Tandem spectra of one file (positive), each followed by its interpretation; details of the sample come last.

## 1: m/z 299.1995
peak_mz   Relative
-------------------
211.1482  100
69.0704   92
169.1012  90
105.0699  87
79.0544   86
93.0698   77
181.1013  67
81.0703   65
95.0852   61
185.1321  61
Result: Composition C20H27O2+; not identified further. Confidence 1.00. Retention 6.9 min.
Fragment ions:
69.0704: C5H9+
79.0544: C6H7+
81.0703: C6H9+
93.0698: C7H9+
95.0852: C7H11+
105.0699: C8H9+
169.1012: C13H13+
181.1013: C14H13+
185.1321: C14H17+
211.1482: C16H19+ loss of C4H8O2

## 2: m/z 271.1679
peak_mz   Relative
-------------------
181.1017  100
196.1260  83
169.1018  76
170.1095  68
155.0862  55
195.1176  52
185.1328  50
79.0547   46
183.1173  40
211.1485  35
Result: Composition C18H23O2+; not identified further. Confidence 1.00. Retention 7.0 min.
Fragment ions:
79.0547: C6H7+
155.0862: C12H11+
169.1018: C13H13+
170.1095: C13H14+•
181.1017: C14H13+ loss of C4H10O2
183.1173: C14H15+ loss of C4H8O2
185.1328: C14H17+ loss of C4H6O2
195.1176: C15H15+ loss of C3H8O2
211.1485: C16H19+ loss of C2H4O2

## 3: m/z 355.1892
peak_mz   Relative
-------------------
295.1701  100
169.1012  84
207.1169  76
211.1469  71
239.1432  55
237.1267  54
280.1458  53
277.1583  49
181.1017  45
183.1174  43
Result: Composition C22H27O4+; not identified further. Confidence 0.99. Retention 7.5 min.
Fragment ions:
169.1012: C13H13+
181.1017: C14H13+
183.1174: C14H15+
207.1169: C16H15+
237.1267: C17H17O+
239.1432: C17H19O+
277.1583: C20H21O+ loss of C2H6O3
280.1458: C19H20O2+•
295.1701: C20H23O2+ loss of C2H4O2

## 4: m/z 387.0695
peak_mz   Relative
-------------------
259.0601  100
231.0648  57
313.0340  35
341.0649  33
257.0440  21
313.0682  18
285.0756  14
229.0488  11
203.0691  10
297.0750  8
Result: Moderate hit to Stictic acid, COc1cc(C)c2c(c1C=O)Oc1c(c(C)c(O)c3c1C(O)OC3=O)OC2=O; C19H14O9 as [M+H]+. The formula is firmer than the structure. Belongs to Organic oxygen compounds / Organooxygen compounds. Retention 7.4 min.
Fragment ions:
229.0488: C13H9O4+
231.0648: C13H11O4+
257.0440: C14H9O5+
259.0601: C14H11O5+
285.0756: C16H13O5+
313.0340: C16H9O7+ loss of C3H6O2
341.0649: C18H13O7+ loss of CH2O2

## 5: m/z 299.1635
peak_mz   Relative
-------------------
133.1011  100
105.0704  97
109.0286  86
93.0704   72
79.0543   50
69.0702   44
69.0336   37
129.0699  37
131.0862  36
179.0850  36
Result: Best ion formula, uncertain: C19H23O3+. Confidence 0.82. Retention 6.0 min.
Fragment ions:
69.0336: C4H5O+
69.0702: C5H9+
79.0543: C6H7+
93.0704: C7H9+
105.0704: C8H9+
109.0286: C6H5O2+
129.0699: C10H9+
131.0862: C10H11+
133.1011: C10H13+
179.0850: C14H11+

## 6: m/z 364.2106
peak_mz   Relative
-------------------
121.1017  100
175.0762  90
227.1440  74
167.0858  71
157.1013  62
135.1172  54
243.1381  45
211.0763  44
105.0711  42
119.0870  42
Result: Composition C20H30NO5+; not identified further. Confidence 0.95. Retention 5.8 min.
Fragment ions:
121.1017: C9H13+
135.1172: C10H15+
157.1013: C12H13+
167.0858: C13H11+
175.0762: C11H11O2+
227.1440: C16H19O+
243.1381: C16H19O2+

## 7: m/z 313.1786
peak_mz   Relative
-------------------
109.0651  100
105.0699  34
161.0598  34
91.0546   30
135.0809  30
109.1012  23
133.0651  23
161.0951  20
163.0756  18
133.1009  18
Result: Composition C20H25O3+; not identified further. Confidence 0.98. Retention 5.4 min.
Fragment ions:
91.0546: C7H7+
105.0699: C8H9+
109.0651: C7H9O+
109.1012: C8H13+
133.0651: C9H9O+
133.1009: C10H13+
135.0809: C9H11O+
161.0598: C10H9O2+
163.0756: C10H11O2+

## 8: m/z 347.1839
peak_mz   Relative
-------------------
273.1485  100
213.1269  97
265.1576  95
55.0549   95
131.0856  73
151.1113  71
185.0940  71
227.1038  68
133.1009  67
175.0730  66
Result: Composition C20H27O5+; not identified further. Confidence 0.98. Retention 6.6 min.
Fragment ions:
55.0549: C4H7+
131.0856: C10H11+
133.1009: C10H13+
151.1113: C10H15O+
213.1269: C15H17O+
265.1576: C19H21O+ loss of CH6O4
273.1485: C17H21O3+ loss of C3H6O2

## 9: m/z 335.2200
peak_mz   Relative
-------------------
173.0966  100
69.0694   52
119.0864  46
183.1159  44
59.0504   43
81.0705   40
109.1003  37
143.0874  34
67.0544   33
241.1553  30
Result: Composition C20H31O4+; not identified further. Confidence 0.99. Retention 6.1 min.
Fragment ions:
67.0544: C5H7+
69.0694: C5H9+
81.0705: C6H9+
109.1003: C8H13+
119.0864: C9H11+
173.0966: C12H13O+
183.1159: C14H15+

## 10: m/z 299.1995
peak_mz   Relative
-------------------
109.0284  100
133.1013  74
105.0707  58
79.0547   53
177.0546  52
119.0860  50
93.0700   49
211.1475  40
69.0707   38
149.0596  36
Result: Composition C20H27O2+; not identified further. Confidence 1.00. Retention 6.0 min.
Chance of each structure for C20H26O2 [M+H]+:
12% Norethindrone, C#CC1(O)CCC2C3CCC4=CC(=O)CCC4C3CCC21C
4% CC1=CC(=CC2C3CC(CC4=CCC(C)C43)C2(C)C)OC1=O
4% CC=C(C)C=CC=C(C)C=CC1=C(C)C(=O)C(O)=CC1(C)C
80% none of these
Fragment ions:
69.0707: C5H9+
79.0547: C6H7+
93.0700: C7H9+
105.0707: C8H9+
109.0284: C6H5O2+
119.0860: C9H11+
133.1013: C10H13+
149.0596: C9H9O2+
211.1475: C16H19+ loss of C4H8O2

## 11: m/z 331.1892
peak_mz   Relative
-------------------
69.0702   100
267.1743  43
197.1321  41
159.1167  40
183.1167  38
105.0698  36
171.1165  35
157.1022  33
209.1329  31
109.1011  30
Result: Composition C20H27O4+; not identified further. Confidence 1.00. Retention 6.6 min.
Fragment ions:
69.0702: C5H9+
105.0698: C8H9+
109.1011: C8H13+
157.1022: C12H13+
159.1167: C12H15+
171.1165: C13H15+
183.1167: C14H15+
197.1321: C15H17+
209.1329: C16H17+
267.1743: C19H23O+ loss of CH2O2 + H2O

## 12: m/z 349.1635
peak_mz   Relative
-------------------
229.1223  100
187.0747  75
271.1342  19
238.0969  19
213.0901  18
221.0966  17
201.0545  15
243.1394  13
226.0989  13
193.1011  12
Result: Ion C19H25O6+, likely [M+H]+ of C19H24O6; structure open. Confidence 0.92. Retention 5.7 min.
Fragment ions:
187.0747: C12H11O2+
201.0545: C12H9O3+
213.0901: C14H13O2+
221.0966: C16H13O+
226.0989: C15H14O2+•
229.1223: C15H17O2+
271.1342: C17H19O3+ loss of C2H6O3

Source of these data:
Source: Sandwithia guyanensis
Acquired on: 6520 Quadrupole Time-of-Flight LC/MS
Study design: Untargeted LC-MS/MS profiling of a Sandwithia guyanensis bark extract and its chromatographic fractions. The runs are fractions of one extract, so no group comparison is designed.
Preparation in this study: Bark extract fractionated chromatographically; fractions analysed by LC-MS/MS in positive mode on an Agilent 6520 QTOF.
Material: bark
Fraction: F13
Data set: Sandwithia guyanensis extract and fractions
Repository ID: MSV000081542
